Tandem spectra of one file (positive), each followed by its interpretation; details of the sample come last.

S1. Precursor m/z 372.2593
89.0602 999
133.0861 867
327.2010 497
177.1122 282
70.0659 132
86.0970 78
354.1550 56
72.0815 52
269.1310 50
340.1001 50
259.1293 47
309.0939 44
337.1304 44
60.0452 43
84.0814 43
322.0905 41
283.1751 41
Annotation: Likely formula C16H34O8 ([M+NH4]+, ion C16H38NO8+). Likely class: Organooxygen compounds. Estimated probability 0.91. Eluted at 3.4 min.
Peak assignments: 89.0602 = C4H9O2+; 133.0861 = C6H13O3+; 177.1122 = C8H17O4+ (C8H21NO4 lost); 283.1751 = C12H27O7+ (C4H11NO lost)
Chance of each structure for C16H34O8 [M+NH4]+: CCOCCOCCOCCOCCOCCOCCOCCO (20%); something else (80%)

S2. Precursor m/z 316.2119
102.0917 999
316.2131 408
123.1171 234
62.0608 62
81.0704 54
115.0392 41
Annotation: Likely formula C16H29NO5 ([M+H]+, ion C16H30NO5+). Likely class: Fatty Acyls. Estimated probability 0.91. Eluted at 3.4 min.
Peak assignments: 62.0608 = C2H8NO+; 81.0704 = C6H9+; 102.0917 = C5H12NO+; 115.0392 = C5H7O3+; 123.1171 = C9H15+ (C7H15NO5 lost); 316.2131 = C16H30NO5+ (precursor)
Chance of each structure for C16H29NO5 [M+H]+: COC(=O)CCC(=O)OCCN1C(C)(C)CC(O)CC1(C)C (11%); CC1(C)CC(OC(=O)CCCC(=O)O)CC(C)(C)N1CCO (in silico) (3%); COC(=O)CCC(=O)OC1CC(C)(C)N(CCO)C(C)(C)C1 (in silico) (3%); something else (83%)

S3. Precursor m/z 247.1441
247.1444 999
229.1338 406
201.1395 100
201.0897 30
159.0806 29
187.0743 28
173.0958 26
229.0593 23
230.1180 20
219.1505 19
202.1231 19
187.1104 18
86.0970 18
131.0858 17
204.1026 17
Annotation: Ion formula C14H19N2O2+; adduct and structure open. Possibly formed in the source. Estimated probability 0.99. Eluted at 3.4 min.
Peak assignments: 86.0970 = C5H12N+ (C9H7NO2 lost); 131.0858 = C10H11+ (C4H8N2O2 lost); 159.0806 = C11H11O+ (C3H8N2O lost); 173.0958 = C12H13O+ (C2H6N2O lost); 201.1395 = C13H17N2+ (CH2O2 lost); 202.1231 = C13H16NO+ (CH3NO lost); 204.1026 = C12H14NO2+ (C2H5N lost); 219.1505 = C13H19N2O+ (CO lost); 229.1338 = C14H17N2O+ (H2O lost); 230.1180 = C14H16NO2+ (NH3 lost); 247.1444 = C14H19N2O2+ (precursor)

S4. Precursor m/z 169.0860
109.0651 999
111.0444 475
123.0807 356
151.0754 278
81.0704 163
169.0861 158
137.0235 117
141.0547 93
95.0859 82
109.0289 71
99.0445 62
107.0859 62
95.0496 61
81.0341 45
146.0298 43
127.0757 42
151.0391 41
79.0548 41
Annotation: Ion formula C9H13O3+; adduct and structure open. Estimated probability 1.00. Eluted at 3.4 min.
Peak assignments: 79.0548 = C6H7+ (C3H6O3 lost); 81.0341 = C5H5O+ (C4H8O2 lost); 81.0704 = C6H9+ (C3H4O3 lost); 95.0496 = C6H7O+ (C3H6O2 lost); 95.0859 = C7H11+ (C2H2O3 lost); 99.0445 = C5H7O2+ (C4H6O lost); 107.0859 = C8H11+ (CH2O3 lost); 109.0289 = C6H5O2+ (C3H8O lost); 109.0651 = C7H9O+ (C2H4O2 lost); 111.0444 = C6H7O2+ (C3H6O lost); 123.0807 = C8H11O+ (CH2O2 lost); 127.0757 = C7H11O2+ (C2H2O lost); 141.0547 = C7H9O3+ (C2H4 lost); 151.0754 = C9H11O2+ (H2O lost); 169.0861 = C9H13O3+ (precursor)

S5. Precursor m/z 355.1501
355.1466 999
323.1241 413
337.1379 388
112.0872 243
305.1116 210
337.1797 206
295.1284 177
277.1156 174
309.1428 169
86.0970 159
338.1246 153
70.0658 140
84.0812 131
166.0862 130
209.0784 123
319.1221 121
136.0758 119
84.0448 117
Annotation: Ion formula C16H23N2O7+; adduct and structure open. Another ion of the same compound would help confirm this. Estimated probability 0.91. Eluted at 3.4 min.
Peak assignments: 70.0658 = C4H8N+; 84.0448 = C4H6NO+; 84.0812 = C5H10N+; 86.0970 = C5H12N+; 136.0758 = C8H10NO+; 166.0862 = C9H12NO2+ (C7H11NO5 lost); 209.0784 = C6H13N2O6+ (C10H10O lost); 323.1241 = C15H19N2O6+ (CH4O lost); 338.1246 = C16H20NO7+ (NH3 lost)

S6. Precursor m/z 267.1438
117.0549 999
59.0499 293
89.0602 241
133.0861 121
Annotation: Ion formula C11H23O7+; adduct and structure open. Likely class: Carboxylic acids and derivatives. Estimated probability 1.00. Eluted at 3.4 min.
Peak assignments: 59.0499 = C3H7O+; 89.0602 = C4H9O2+ (C7H14O5 lost); 117.0549 = C5H9O3+ (C6H14O4 lost); 133.0861 = C6H13O3+ (C5H10O4 lost)

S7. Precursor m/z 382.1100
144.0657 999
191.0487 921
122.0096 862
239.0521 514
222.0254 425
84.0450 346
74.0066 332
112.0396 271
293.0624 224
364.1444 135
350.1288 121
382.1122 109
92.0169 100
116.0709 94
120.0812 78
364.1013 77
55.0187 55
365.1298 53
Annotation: Likely formula C13H23N3O6S2 ([M+H]+, ion C13H24N3O6S2+). Estimated probability 0.95. Eluted at 3.5 min.
Peak assignments: 55.0187 = C3H3O+; 74.0066 = C2H4NS+; 84.0450 = C4H6NO+; 92.0169 = C2H6NOS+; 112.0396 = C5H6NO2+; 116.0709 = C5H10NO2+; 120.0812 = C8H10N+; 144.0657 = C6H10NO3+; 191.0487 = C6H11N2O3S+ (C7H13NO3S lost); 222.0254 = C7H12NO3S2+ (C6H12N2O3 lost); 239.0521 = C7H15N2O3S2+ (C6H9NO3 lost); 293.0624 = C10H17N2O4S2+ (C3H7NO2 lost); 364.1013 = C13H22N3O5S2+ (H2O lost); 382.1122 = C13H24N3O6S2+ (precursor)

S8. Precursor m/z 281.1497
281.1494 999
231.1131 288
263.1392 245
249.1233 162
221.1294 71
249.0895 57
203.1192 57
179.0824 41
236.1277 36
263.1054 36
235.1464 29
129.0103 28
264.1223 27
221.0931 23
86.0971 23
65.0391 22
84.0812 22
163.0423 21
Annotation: Ion formula C14H21N2O4+; adduct and structure open. Estimated probability 0.95. Eluted at 3.5 min.
Peak assignments: 65.0391 = C5H5+; 84.0812 = C5H10N+ (C9H11NO4 lost); 86.0971 = C5H12N+ (C9H9NO4 lost); 179.0824 = C9H11N2O2+ (C5H10O2 lost); 203.1192 = C12H15N2O+ (C2H6O3 lost); 221.0931 = C11H13N2O3+ (C3H8O lost); 221.1294 = C12H17N2O2+ (C2H4O2 lost); 231.1131 = C13H15N2O2+ (CH6O2 lost); 249.1233 = C13H17N2O3+ (CH4O lost); 263.1392 = C14H19N2O3+ (H2O lost); 281.1494 = C14H21N2O4+ (precursor)

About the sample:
Source given for the study: dissolved organic matter
Acquired on: Q Exactive Plus
Preparation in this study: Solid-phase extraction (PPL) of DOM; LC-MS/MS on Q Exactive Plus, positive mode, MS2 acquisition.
Material: dissolved organic matter, PPL extract
Dataset: NIOZ data for DOM interlaboratory study
Tags: NIOZ DOM interlaboratory study data
